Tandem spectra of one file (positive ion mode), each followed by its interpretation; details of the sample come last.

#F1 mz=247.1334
<135.081, 2>
<149.060, 9> C9H9O2+
<149.096, 3>
<173.097, 8> C12H13O+
<175.112, 3>
<177.055, 100> C10H9O3+
<177.091, 7> C11H13O2+
<191.071, 40> C11H11O3+
<191.107, 11> C12H15O2+
<201.128, 37> C14H17O+
<203.144, 4>
<219.138, 12> C14H19O2+
<229.123, 8> C15H17O2+
<229.159, 5>
<247.134, 73> C15H19O3+ (precursor)
Call: Composition C15H19O3+; not identified further. Elutes at 9.4 min.

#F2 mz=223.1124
<91.054, 3>
<105.034, 100> C7H5O+
<117.070, 5> C9H9+
<129.070, 2>
<145.065, 21> C10H9O+
<164.958, 2>
<180.081, 27>
<181.102, 8> C14H13+
<205.101, 14> C16H13+
<205.159, 2>
<223.112, 73> C16H15O+ (precursor)
Call: Composition C16H15O+; not identified further. Elutes at 9.7 min.

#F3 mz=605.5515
<93.070, 4> C7H9+
<95.086, 35> C7H11+
<97.101, 21> C7H13+
<107.086, 4> C8H11+
<109.101, 25> C8H13+
<111.117, 11> C8H15+
<121.101, 14> C9H13+
<123.117, 14> C9H15+
<125.133, 2> C9H17+
<135.117, 17> C10H15+
<137.133, 6> C10H17+
<139.111, 1>
<149.133, 6> C11H17+
<151.148, 4> C11H19+
<153.128, 2> C10H17O+
<163.148, 3> C12H19+
<165.163, 3> C12H21+
<179.181, 2>
<247.242, 7> C18H31+
<265.253, 18> C18H33O+
<267.268, 8> C18H35O+
<605.551, 100> C39H73O4+ (precursor)
Call: Ion C39H73O4+, likely [M+H-H2O]+ of C39H74O5; structure open. Likely class: Glycerolipids. Elutes at 10.0 min.

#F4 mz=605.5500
<93.070, 1> C7H9+
<95.086, 15> C7H11+
<97.101, 9> C7H13+
<107.086, 1> C8H11+
<109.101, 10> C8H13+
<111.117, 6> C8H15+
<121.101, 5> C9H13+
<123.117, 6> C9H15+
<125.132, 1> C9H17+
<135.117, 5> C10H15+
<137.133, 3> C10H17+
<149.133, 4> C11H17+
<151.148, 2> C11H19+
<153.127, 1> C10H17O+
<165.164, 2> C12H21+
<212.201, 3>
<230.213, 2>
<247.242, 4> C18H31+
<249.257, 1> C18H33+
<265.253, 12> C18H33O+
<267.269, 5> C18H35O+
<605.551, 100> C39H73O4+ (precursor)
Call: Composition C39H73O4+; not identified further. Likely class: Glycerolipids. Elutes at 9.0 min.

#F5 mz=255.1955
<95.086, 11> C7H11+
<105.034, 13> C7H5O+
<105.070, 9> C8H9+
<107.086, 13> C8H11+
<109.101, 23> C8H13+
<113.060, 9> C6H9O2+
<121.101, 11> C9H13+
<135.117, 9> C10H15+
<154.087, 27>
<161.133, 9> C12H17+
<177.164, 18> C13H21+
<179.143, 12> C12H19O+
<181.050, 10>
<191.180, 43> C14H23+
<193.086, 9>
<195.066, 46>
<201.164, 7> C15H21+
<209.081, 12>
<219.175, 39> C15H23O+
<223.097, 46>
<227.092, 47>
<237.185, 100> C15H25O2+
Call: Ion C15H27O3+, likely [M+H]+ of C15H26O3; structure open. Elutes at 7.9 min.

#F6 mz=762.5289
<95.086, 6> C7H11+
<97.102, 7> C7H13+
<102.047, 5>
<107.003, 5>
<109.101, 6> C8H13+
<113.060, 7> C6H9O2+
<170.921, 4>
<171.819, 6>
<184.073, 65>
<185.077, 8>
<217.170, 5>
<233.866, 6>
<265.254, 7> C18H33O+
<269.762, 5>
<299.065, 7>
<300.063, 6> C12H15NO6P+
<381.807, 6>
<577.520, 100> C37H69O4+
Call: PS 34:1, C40H76NO10P, [M+H]+; phosphatidylserine by its class-specific fragments. Elutes at 7.8 min.

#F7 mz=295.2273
<91.055, 13> C7H7+
<95.086, 24> C7H11+
<107.086, 19> C8H11+
<109.101, 59> C8H13+
<119.086, 13> C9H11+
<121.101, 22> C9H13+
<123.081, 14> C8H11O+
<123.117, 20> C9H15+
<133.065, 16> C9H9O+
<135.117, 14> C10H15+
<137.096, 18> C9H13O+
<149.133, 100> C11H17+
<151.148, 13> C11H19+
<179.143, 21> C12H19O+
<201.164, 15> C15H21+
<217.101, 28>
<219.175, 15> C15H23O+
<249.221, 17> C17H29O+
<259.206, 17> C18H27O+
<260.071, 12>
<277.217, 66> C18H29O2+
<295.227, 87> C18H31O3+ (precursor)
Call: Composition C18H31O3+; not identified further. Elutes at 10.2 min.

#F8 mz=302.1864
<218.129, 10> C12H16N3O+
<219.113, 10> C12H15N2O2+
<228.114, 2>
<260.153, 13> C15H20N2O2+•
<275.176, 100> C16H23N2O2+
<302.187, 30> C17H24N3O2+ (precursor)
Call: Ion C17H24N3O2+, likely [M+H]+ of C17H23N3O2; structure open. Elutes at 8.3 min.

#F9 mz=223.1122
<91.054, 2> C7H7+
<105.034, 30> C7H5O+
<117.070, 5> C9H9+
<121.065, 1>
<131.049, 1>
<145.065, 31> C10H9O+
<190.079, 1>
<195.117, 1>
<203.086, 1>
<204.094, 1>
<205.102, 23> C16H13+
<223.112, 100> C16H15O+ (precursor)
Call: Ion C16H15O+, likely [M+H]+ of C16H14O; structure open. Elutes at 10.7 min.
Chance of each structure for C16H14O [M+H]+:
Dypnone, CC(=CC(=O)c1ccccc1)c1ccccc1 14%
2-methyl-1,3-diphenylprop-2-en-1-one, CC(=Cc1ccccc1)C(=O)c1ccccc1 4%
other 82%

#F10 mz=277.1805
<93.070, 18> C7H9+
<95.086, 10> C7H11+
<109.101, 89> C8H13+
<121.029, 5> C7H5O2+
<121.101, 5> C9H13+
<135.081, 17> C9H11O+
<137.096, 23> C9H13O+
<149.024, 84> C8H5O3+
<149.060, 100> C9H9O2+
<155.107, 5> C9H15O2+
<177.091, 5> C11H13O2+
<179.143, 5> C12H19O+
<189.128, 16> C13H17O+
<201.128, 7> C14H17O+
<215.143, 21> C15H19O+
<217.159, 32> C15H21O+
<221.117, 6> C13H17O3+
<231.211, 8>
<249.221, 36>
<259.170, 25> C17H23O2+
<259.206, 10>
<277.177, 34> C17H25O3+ (precursor)
Call: Composition C17H25O3+; not identified further. Elutes at 9.5 min.

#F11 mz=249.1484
<99.081, 100> C6H11O+
<105.034, 10> C7H5O+
<127.076, 88> C7H11O2+
<132.139, 4>
<135.081, 11> C9H11O+
<147.080, 4>
<149.060, 22> C9H9O2+
<149.096, 12> C10H13O+
<161.097, 4> C11H13O+
<165.091, 66> C10H13O2+
<173.096, 4> C12H13O+
<175.076, 6> C11H11O2+
<175.112, 12> C12H15O+
<177.091, 39> C11H13O2+
<189.091, 5> C12H13O2+
<189.128, 9> C13H17O+
<191.107, 80> C12H15O2+
<203.107, 6> C13H15O2+
<203.143, 10> C14H19O+
<231.103, 5>
<231.139, 23> C15H19O2+
<249.148, 29> C15H21O3+ (precursor)
Call: Composition C15H21O3+; not identified further. Elutes at 8.0 min.

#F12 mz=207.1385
<91.054, 9> C7H7+
<95.049, 1> C6H7O+
<107.049, 1> C7H7O+
<121.065, 1> C8H9O+
<123.044, 1> C7H7O2+
<123.081, 3> C8H11O+
<129.070, 13> C10H9+
<133.065, 1> C9H9O+
<135.081, 4> C9H11O+
<147.081, 2> C10H11O+
<149.096, 7> C10H13O+
<151.076, 9> C9H11O2+
<151.112, 1> C10H15O+
<161.096, 4> C11H13O+
<163.112, 3> C11H15O+
<165.091, 4> C10H13O2+
<178.078, 1>
<179.086, 1>
<179.107, 3> C11H15O2+
<189.091, 2>
<189.128, 3> C13H17O+
<207.138, 100> C13H19O2+ (precursor)
Call: Level 4: C13H18O2 | [M+H]+. Elutes at 9.6 min.

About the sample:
Organism: Homo sapiens
Mass spectrometer: LTQ Orbitrap Velos
Method: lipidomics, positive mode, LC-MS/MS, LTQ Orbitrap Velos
Extract: MPLEx chloroform/methanol, lipid phase
Treatment: mock infection
Time: 0 h
Material: primary human airway epithelial cells
Dataset: Primary human airway epithelial cells lipidome response to an icMERS coronavirus
